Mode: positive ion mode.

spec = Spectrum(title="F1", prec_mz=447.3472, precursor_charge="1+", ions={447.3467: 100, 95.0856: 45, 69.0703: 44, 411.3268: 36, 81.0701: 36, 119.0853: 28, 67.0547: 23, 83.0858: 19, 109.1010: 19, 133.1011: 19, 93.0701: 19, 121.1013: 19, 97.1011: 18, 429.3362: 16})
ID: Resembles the [M+H]+ spectrum of Ergosterol peroxide (CC(C)C(C)C=CC(C)C1CCC2C1(C)CCC1C23C=CC2(CC(O)CCC12C)OO3, m/z 429.3363); the precursor differs by +H2O. Ion formula C28H47O4+. Treat the relationship as a lead only. Eluted at 424 s.
Peak formulas, by exact mass: 67.0547 = C5H7+; 69.0703 = C5H9+; 81.0701 = C6H9+; 83.0858 = C6H11+; 93.0701 = C7H9+; 95.0856 = C7H11+; 97.1011 = C7H13+; 109.1010 = C8H13+; 119.0853 = C9H11+; 121.1013 = C9H13+; 133.1011 = C10H13+; 411.3268 = C28H43O2+ loss of 2 H2O; 429.3362 = C28H45O3+ loss of H2O; 447.3467 = precursor

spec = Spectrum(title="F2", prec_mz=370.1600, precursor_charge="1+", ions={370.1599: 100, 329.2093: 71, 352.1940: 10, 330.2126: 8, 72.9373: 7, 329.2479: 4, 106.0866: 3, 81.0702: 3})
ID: Unknown. Eluted at 439 s.

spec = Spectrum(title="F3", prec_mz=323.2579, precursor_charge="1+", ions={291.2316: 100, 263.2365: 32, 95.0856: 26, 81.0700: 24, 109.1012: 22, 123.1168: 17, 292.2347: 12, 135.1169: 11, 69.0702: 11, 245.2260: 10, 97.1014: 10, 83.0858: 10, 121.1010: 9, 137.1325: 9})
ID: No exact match. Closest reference: FA 18:1;O methyl ester ([M+H-H2O]+ 295.2632), shifted by +27.9949 (+CO). That gives C20H35O3+. The link is tentative. Eluted at 442 s.
Peak formulas, by exact mass: 69.0702 = C5H9+; 81.0700 = C6H9+; 83.0858 = C6H11+; 95.0856 = C7H11+; 97.1014 = C7H13+; 109.1012 = C8H13+; 121.1010 = C9H13+; 123.1168 = C9H15+; 135.1169 = C10H15+; 137.1325 = C10H17+; 245.2260 = C18H29+ loss of C2H6O3; 263.2365 = C18H31O+ loss of C2H4O2; 291.2316 = C19H31O2+ loss of CH4O

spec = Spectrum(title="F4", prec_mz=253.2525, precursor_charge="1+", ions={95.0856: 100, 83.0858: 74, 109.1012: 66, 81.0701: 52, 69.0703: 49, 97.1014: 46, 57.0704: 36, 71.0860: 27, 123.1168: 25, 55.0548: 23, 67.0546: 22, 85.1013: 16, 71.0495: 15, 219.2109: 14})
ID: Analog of FOH 18:2; mass difference -14.0157, -CH2. Likely C17H32O, observed as [M+H]+. Likely change: one CH2 fewer (demethylated form or lower homolog). Eluted at 456 s.
Peak formulas, by exact mass: 55.0548 = C4H7+; 57.0704 = C4H9+; 67.0546 = C5H7+; 69.0703 = C5H9+; 71.0495 = C4H7O+; 71.0860 = C5H11+; 81.0701 = C6H9+; 83.0858 = C6H11+; 85.1013 = C6H13+; 95.0856 = C7H11+; 97.1014 = C7H13+; 109.1012 = C8H13+; 123.1168 = C9H15+

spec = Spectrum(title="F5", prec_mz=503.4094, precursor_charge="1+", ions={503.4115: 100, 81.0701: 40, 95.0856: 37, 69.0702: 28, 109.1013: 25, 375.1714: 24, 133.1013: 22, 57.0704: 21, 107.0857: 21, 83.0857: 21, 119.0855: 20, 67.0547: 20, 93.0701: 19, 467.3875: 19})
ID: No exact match. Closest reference: Panaxatriol, CC1(C)CCCC(C)(C2CCC3(C)C2C(O)CC2C4(C)CCC(O)C(C)(C)C4C(O)CC23C)O1 ([M+H-H2O]+ 459.3833), shifted by +44.0262 (+C2H4O). That gives C32H55O4+. Treat the relationship as a lead only. Eluted at 475 s.
Peak formulas, by exact mass: 57.0704 = C4H9+; 67.0547 = C5H7+; 69.0702 = C5H9+; 81.0701 = C6H9+; 83.0857 = C6H11+; 93.0701 = C7H9+; 95.0856 = C7H11+; 107.0857 = C8H11+; 109.1013 = C8H13+; 119.0855 = C9H11+; 133.1013 = C10H13+; 467.3875 = C32H51O2+ loss of 2 H2O; 503.4115 = precursor

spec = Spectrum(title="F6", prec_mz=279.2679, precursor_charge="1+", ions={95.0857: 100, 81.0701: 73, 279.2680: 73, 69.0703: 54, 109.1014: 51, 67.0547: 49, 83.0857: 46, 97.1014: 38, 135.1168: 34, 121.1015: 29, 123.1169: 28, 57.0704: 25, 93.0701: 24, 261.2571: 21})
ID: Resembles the [M+H-H2O]+ spectrum of FA 16:1 (m/z 237.2213); the precursor differs by +C3H6. That gives C19H35O+. Suggests C3H6 more (longer chain). Eluted at 489 s.
Peak formulas, by exact mass: 57.0704 = C4H9+; 67.0547 = C5H7+; 69.0703 = C5H9+; 81.0701 = C6H9+; 83.0857 = C6H11+; 93.0701 = C7H9+; 95.0857 = C7H11+; 97.1014 = C7H13+; 109.1014 = C8H13+; 121.1015 = C9H13+; 123.1169 = C9H15+; 135.1168 = C10H15+; 261.2571 = C19H33+ loss of H2O; 279.2680 = precursor

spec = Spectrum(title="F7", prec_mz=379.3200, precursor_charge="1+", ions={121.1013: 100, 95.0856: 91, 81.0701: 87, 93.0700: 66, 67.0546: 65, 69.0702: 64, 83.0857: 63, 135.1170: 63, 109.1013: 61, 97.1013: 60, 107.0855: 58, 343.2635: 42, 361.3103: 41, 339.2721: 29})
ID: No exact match. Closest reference: FA 20:2 ([M+H]+ 309.2788), shifted by +70.0419 (+C4H6O). That gives C24H42O3 ([M+H]+). The link is tentative. Eluted at 496 s.
Peak formulas, by exact mass: 67.0546 = C5H7+; 81.0701 = C6H9+; 83.0857 = C6H11+; 93.0700 = C7H9+; 95.0856 = C7H11+; 97.1013 = C7H13+; 107.0855 = C8H11+; 109.1013 = C8H13+; 121.1013 = C9H13+; 135.1170 = C10H15+; 361.3103 = C24H41O2+ loss of H2O

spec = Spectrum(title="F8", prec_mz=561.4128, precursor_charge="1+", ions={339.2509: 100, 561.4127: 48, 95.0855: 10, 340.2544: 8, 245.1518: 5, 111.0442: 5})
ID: C32H58NaO6+; most likely C32H58O6 as [M+Na]+. No structure assigned. (p = 0.92). Eluted at 496 s.
Peak formulas, by exact mass: 95.0855 = C7H11+; 111.0442 = C6H7O2+; 245.1518 = C14H22NaO2+; 339.2509 = C18H36NaO4+; 561.4127 = precursor

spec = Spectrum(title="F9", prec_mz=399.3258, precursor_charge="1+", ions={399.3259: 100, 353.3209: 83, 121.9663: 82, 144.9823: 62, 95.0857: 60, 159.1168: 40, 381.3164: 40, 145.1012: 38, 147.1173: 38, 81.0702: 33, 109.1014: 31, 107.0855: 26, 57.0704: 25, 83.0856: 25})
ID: Ion formula C27H43O2+; adduct and structure open. (p = 0.99). Eluted at 497 s.
Peak formulas, by exact mass: 57.0704 = C4H9+; 81.0702 = C6H9+; 83.0856 = C6H11+; 95.0857 = C7H11+; 107.0855 = C8H11+; 109.1014 = C8H13+; 145.1012 = C11H13+; 147.1173 = C11H15+; 159.1168 = C12H15+; 353.3209 = C26H41+ loss of CH2O2; 381.3164 = C27H41O+ loss of H2O; 399.3259 = precursor

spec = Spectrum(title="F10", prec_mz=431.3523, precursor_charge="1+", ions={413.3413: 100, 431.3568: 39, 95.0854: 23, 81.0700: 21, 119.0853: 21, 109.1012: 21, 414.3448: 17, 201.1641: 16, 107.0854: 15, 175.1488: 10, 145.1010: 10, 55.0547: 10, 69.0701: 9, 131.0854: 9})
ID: Level 3: related to the [M+H]+ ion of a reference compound, C=C(C)C1CCC2(C)C(CCC3C4(C)CCC(C)(C)C(O)C4CCC32C)C1(C)CCC(=O)O, with -C2H4 (-28.0313 Da). Formula C28H46O3, [M+H]+. The scaffold is a hypothesis. Eluted at 506 s.
Peak formulas, by exact mass: 55.0547 = C4H7+; 69.0701 = C5H9+; 81.0700 = C6H9+; 95.0854 = C7H11+; 107.0854 = C8H11+; 109.1012 = C8H13+; 119.0853 = C9H11+; 145.1010 = C11H13+; 201.1641 = C15H21+; 413.3413 = C28H45O2+ loss of H2O; 431.3568 = precursor

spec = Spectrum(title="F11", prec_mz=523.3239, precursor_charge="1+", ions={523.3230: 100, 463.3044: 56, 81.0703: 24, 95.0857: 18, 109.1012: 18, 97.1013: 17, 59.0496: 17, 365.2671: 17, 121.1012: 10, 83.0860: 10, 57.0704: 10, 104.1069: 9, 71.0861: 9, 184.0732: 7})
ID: C27H48NaO8+; most likely C27H48O8 as [M+Na]+. No structure assigned. (p = 0.95). Eluted at 516 s.
Peak formulas, by exact mass: 57.0704 = C4H9+; 59.0496 = C3H7O+; 71.0861 = C5H11+; 81.0703 = C6H9+; 83.0860 = C6H11+; 95.0857 = C7H11+; 97.1013 = C7H13+; 109.1012 = C8H13+; 121.1012 = C9H13+; 184.0732 = C9H12O4+•; 365.2671 = C20H38NaO4+; 463.3044 = C25H44NaO6+ loss of C2H4O2; 523.3230 = precursor
Ranked candidates for C27H48O8 [M+Na]+: 2,3-diacetyloxypropyl 12-acetyloxyoctadecanoate, CCCCCCC(CCCCCCCCCCC(=O)OCC(COC(C)=O)OC(C)=O)OC(C)=O, p=0.11; CCCCCCCC(CCCCCCCCCC(=O)OCC(COC(C)=O)OC(C)=O)OC(C)=O, p=0.05; 2,3-diacetyloxypropyl 3-acetyloxyoctadecanoate, CCCCCCCCCCCCCCCC(CC(=O)OCC(COC(C)=O)OC(C)=O)OC(C)=O, p=0.03; none of these, p=0.81

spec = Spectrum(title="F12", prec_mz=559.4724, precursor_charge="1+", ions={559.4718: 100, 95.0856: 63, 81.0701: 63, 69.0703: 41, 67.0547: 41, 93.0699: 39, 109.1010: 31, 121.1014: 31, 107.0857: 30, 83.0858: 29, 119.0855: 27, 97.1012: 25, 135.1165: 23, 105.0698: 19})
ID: Ion formula probably C36H63O4+. This ion alone may not settle the call. (p = 0.66). Eluted at 523 s.
Peak formulas, by exact mass: 67.0547 = C5H7+; 69.0703 = C5H9+; 81.0701 = C6H9+; 83.0858 = C6H11+; 93.0699 = C7H9+; 95.0856 = C7H11+; 97.1012 = C7H13+; 105.0698 = C8H9+; 107.0857 = C8H11+; 109.1010 = C8H13+; 119.0855 = C9H11+; 121.1014 = C9H13+; 135.1165 = C10H15+; 559.4718 = precursor

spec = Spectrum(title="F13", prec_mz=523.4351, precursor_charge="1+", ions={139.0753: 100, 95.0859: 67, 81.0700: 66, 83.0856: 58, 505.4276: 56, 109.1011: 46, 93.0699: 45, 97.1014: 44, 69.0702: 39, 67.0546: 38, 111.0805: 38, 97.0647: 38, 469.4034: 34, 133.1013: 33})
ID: Ion formula probably C32H59O5+. This ion alone may not settle the call. (p = 0.74). Eluted at 528 s.
Peak formulas, by exact mass: 67.0546 = C5H7+; 69.0702 = C5H9+; 81.0700 = C6H9+; 83.0856 = C6H11+; 93.0699 = C7H9+; 95.0859 = C7H11+; 97.0647 = C6H9O+; 97.1014 = C7H13+; 109.1011 = C8H13+; 111.0805 = C7H11O+; 133.1013 = C10H13+; 139.0753 = C8H11O2+; 469.4034 = C32H53O2+ loss of 3 H2O; 505.4276 = C32H57O4+ loss of H2O

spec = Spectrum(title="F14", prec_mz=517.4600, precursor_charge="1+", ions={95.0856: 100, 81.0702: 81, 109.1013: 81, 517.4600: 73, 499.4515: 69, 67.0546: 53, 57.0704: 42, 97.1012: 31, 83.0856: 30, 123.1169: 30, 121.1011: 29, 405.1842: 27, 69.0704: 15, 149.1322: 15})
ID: Ion formula probably C34H61O3+. (p = 0.54). Eluted at 536 s.
Peak formulas, by exact mass: 57.0704 = C4H9+; 67.0546 = C5H7+; 69.0704 = C5H9+; 81.0702 = C6H9+; 83.0856 = C6H11+; 95.0856 = C7H11+; 97.1012 = C7H13+; 109.1013 = C8H13+; 121.1011 = C9H13+; 123.1169 = C9H15+; 149.1322 = C11H17+; 499.4515 = C34H59O2+ loss of H2O; 517.4600 = precursor
Ranked candidates for C34H62O4 [M+H-H2O]+: 16-[(9Z,12Z)-octadeca-9,12-dienoyl]oxyhexadecanoic acid, CCCCCC=CCC=CCCCCCCCC(=O)OCCCCCCCCCCCCCCCC(=O)O, p=0.26; CCCCCCC=CCCCCCCCC(=O)OC(CC=CCCCCCCCC(=O)O)CCCCCC, p=0.04; 3-[(9Z,12Z)-octadeca-9,12-dienoyl]oxyhexadecanoic acid, CCCCCC=CCC=CCCCCCCCC(=O)OC(CCCCCCCCCCCCC)CC(=O)O, p=0.04; none of these, p=0.66

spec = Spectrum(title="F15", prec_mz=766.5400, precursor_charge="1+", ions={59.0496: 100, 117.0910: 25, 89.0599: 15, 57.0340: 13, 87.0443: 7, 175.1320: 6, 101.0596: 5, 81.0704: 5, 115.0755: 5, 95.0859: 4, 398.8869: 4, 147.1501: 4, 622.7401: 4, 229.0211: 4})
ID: Ion formula C43H77NO8P+; adduct and structure open. Class: Glycerophospholipids. (p = 0.92). Eluted at 539 s.
Peak formulas, by exact mass: 57.0340 = C3H5O+; 59.0496 = C3H7O+; 81.0704 = C6H9+; 87.0443 = C4H7O2+; 95.0859 = C7H11+; 101.0596 = C5H9O2+; 115.0755 = C6H11O2+; 117.0910 = C6H13O2+

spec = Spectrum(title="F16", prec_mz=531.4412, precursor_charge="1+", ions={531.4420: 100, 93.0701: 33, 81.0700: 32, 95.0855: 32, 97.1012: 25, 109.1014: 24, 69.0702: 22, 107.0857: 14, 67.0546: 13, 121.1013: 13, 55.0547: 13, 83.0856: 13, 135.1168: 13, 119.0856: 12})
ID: Ion formula probably C34H59O4+. (p = 0.62). Eluted at 556 s.
Peak formulas, by exact mass: 55.0547 = C4H7+; 67.0546 = C5H7+; 69.0702 = C5H9+; 81.0700 = C6H9+; 83.0856 = C6H11+; 93.0701 = C7H9+; 95.0855 = C7H11+; 97.1012 = C7H13+; 107.0857 = C8H11+; 109.1014 = C8H13+; 119.0856 = C9H11+; 121.1013 = C9H13+; 135.1168 = C10H15+; 531.4420 = precursor

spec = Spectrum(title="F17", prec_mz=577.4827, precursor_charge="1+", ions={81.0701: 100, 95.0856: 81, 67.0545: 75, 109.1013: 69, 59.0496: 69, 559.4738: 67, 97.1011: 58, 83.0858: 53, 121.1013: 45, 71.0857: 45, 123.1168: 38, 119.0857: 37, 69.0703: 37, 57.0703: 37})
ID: Ion formula probably C36H65O5+. This ion alone may not settle the call. (p = 0.79). Eluted at 564 s.
Peak formulas, by exact mass: 57.0703 = C4H9+; 59.0496 = C3H7O+; 67.0545 = C5H7+; 69.0703 = C5H9+; 71.0857 = C5H11+; 81.0701 = C6H9+; 83.0858 = C6H11+; 95.0856 = C7H11+; 97.1011 = C7H13+; 109.1013 = C8H13+; 119.0857 = C9H11+; 121.1013 = C9H13+; 123.1168 = C9H15+; 559.4738 = C36H63O4+ loss of H2O

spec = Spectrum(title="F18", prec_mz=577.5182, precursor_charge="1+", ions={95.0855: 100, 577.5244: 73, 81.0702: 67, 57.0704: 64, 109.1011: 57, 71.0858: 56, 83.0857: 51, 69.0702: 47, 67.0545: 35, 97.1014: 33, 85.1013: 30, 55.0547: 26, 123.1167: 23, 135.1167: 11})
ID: DG 34:1, C37H70O5, [M+H-H2O]+ (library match). Sum composition; the individual chains are not resolved. Belongs to diacylglycerol. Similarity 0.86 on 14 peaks. Eluted at 612 s.
Peak formulas, by exact mass: 55.0547 = C4H7+; 57.0704 = C4H9+; 67.0545 = C5H7+; 69.0702 = C5H9+; 71.0858 = C5H11+; 81.0702 = C6H9+; 83.0857 = C6H11+; 85.1013 = C6H13+; 95.0855 = C7H11+; 97.1014 = C7H13+; 109.1011 = C8H13+; 123.1167 = C9H15+; 135.1167 = C10H15+; 577.5244 = precursor

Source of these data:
Organism: Mus musculus
Instrument: Q Exactive
Method: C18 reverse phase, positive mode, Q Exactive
Treatment: sleep deprivation
Material: serum
Extract: methanol-water (4:1)
Strain: C57BL/6N
Title: ONR Primary - plasma
Keywords: sleep, GNPS, plasma, metabolomics
